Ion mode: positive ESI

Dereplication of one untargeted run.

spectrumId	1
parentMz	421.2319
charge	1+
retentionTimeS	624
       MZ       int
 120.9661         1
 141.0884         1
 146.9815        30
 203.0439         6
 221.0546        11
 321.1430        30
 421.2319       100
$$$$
C18H39NaO7P+; most likely C18H39O7P as [M+Na]+. No structure assigned. Class: Organic phosphoric acids and derivatives. (p = 1.00).
Candidates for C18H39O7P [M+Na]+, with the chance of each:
  17% Tri(butoxyethyl)phosphate, CCCCOCCOP(=O)(OCCOCCCC)OCCOCCCC
  83% none of these
Peak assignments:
  421.2319 = C18H39NaO7P+ (precursor)
  321.1430 = C12H27NaO6P+ loss of C6H12O
  221.0546 = C6H15NaO5P+
  203.0439 = C6H13NaO4P+
  146.9815 = C2H5NaO4P+
  141.0884 = C6H14NaO2+

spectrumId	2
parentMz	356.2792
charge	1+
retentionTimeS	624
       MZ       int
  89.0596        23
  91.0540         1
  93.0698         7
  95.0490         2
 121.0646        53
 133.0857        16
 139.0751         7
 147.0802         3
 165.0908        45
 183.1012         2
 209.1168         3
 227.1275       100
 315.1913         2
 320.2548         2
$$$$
The ion is C20H38NO4+. Class: Benzene and substituted derivatives. (p = 1.00).
Peak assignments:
  227.1275 = C12H19O4+ loss of C8H19N
  165.0908 = C10H13O2+ loss of C10H25NO2
  139.0751 = C8H11O2+
  121.0646 = C8H9O+
  93.0698 = C7H9+

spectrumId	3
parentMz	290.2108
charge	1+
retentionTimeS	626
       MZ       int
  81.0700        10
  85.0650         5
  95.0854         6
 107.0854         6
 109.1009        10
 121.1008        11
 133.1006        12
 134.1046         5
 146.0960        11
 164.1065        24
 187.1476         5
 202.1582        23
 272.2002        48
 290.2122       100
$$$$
C18H28NO2+; most likely C18H27NO2 as [M+H]+. No structure assigned. (p = 0.77).
Candidates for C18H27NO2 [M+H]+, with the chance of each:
  10% Alifedrine, CC(NCCC(=O)C1CCCCC1)C(O)c1ccccc1
  90% none of these
Peak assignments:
  290.2122 = C18H28NO2+ (precursor)
  272.2002 = C18H26NO+ loss of H2O
  202.1582 = C14H20N+ loss of C4H8O2
  187.1476 = C14H19+ loss of C4H9NO2
  164.1065 = C10H14NO+ loss of C8H14O
  146.0960 = C10H12N+ loss of C8H16O2
  109.1009 = C8H13+ loss of C10H15NO2
  107.0854 = C8H11+ loss of C10H17NO2
  95.0854 = C7H11+ loss of C11H17NO2
  85.0650 = C5H9O+
  81.0700 = C6H9+

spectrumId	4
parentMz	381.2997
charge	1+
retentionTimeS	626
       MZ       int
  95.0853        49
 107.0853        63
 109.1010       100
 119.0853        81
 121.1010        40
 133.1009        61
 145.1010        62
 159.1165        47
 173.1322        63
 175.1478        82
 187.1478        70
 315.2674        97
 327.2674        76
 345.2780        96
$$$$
The ion is C23H41O4+. (p = 0.92).
Peak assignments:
  345.2780 = C23H37O2+ loss of 2 H2O
  327.2674 = C23H35O+ loss of 3 H2O
  315.2674 = C22H35O+ loss of CH6O3
  187.1478 = C14H19+ loss of C9H22O4
  175.1478 = C13H19+
  173.1322 = C13H17+
  159.1165 = C12H15+
  119.0853 = C9H11+
  109.1010 = C8H13+
  107.0853 = C8H11+
  95.0853 = C7H11+

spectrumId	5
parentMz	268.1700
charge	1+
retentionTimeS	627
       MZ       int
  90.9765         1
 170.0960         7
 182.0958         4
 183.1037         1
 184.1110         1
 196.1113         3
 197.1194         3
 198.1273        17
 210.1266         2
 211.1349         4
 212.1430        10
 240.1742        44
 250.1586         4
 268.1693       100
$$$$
The ion is C18H22NO+. Class: Indoles and derivatives. (p = 1.00).
Peak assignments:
  268.1693 = C18H22NO+ (precursor)
  250.1586 = C18H20N+ loss of H2O
  240.1742 = C17H22N+ loss of CO
  212.1430 = C15H18N+ loss of C3H4O
  210.1266 = C15H16N+ loss of C3H6O
  198.1273 = C14H16N+ loss of C4H6O
  196.1113 = C14H14N+ loss of C4H8O
  182.0958 = C13H12N+ loss of C5H10O
  170.0960 = C12H12N+ loss of C6H10O
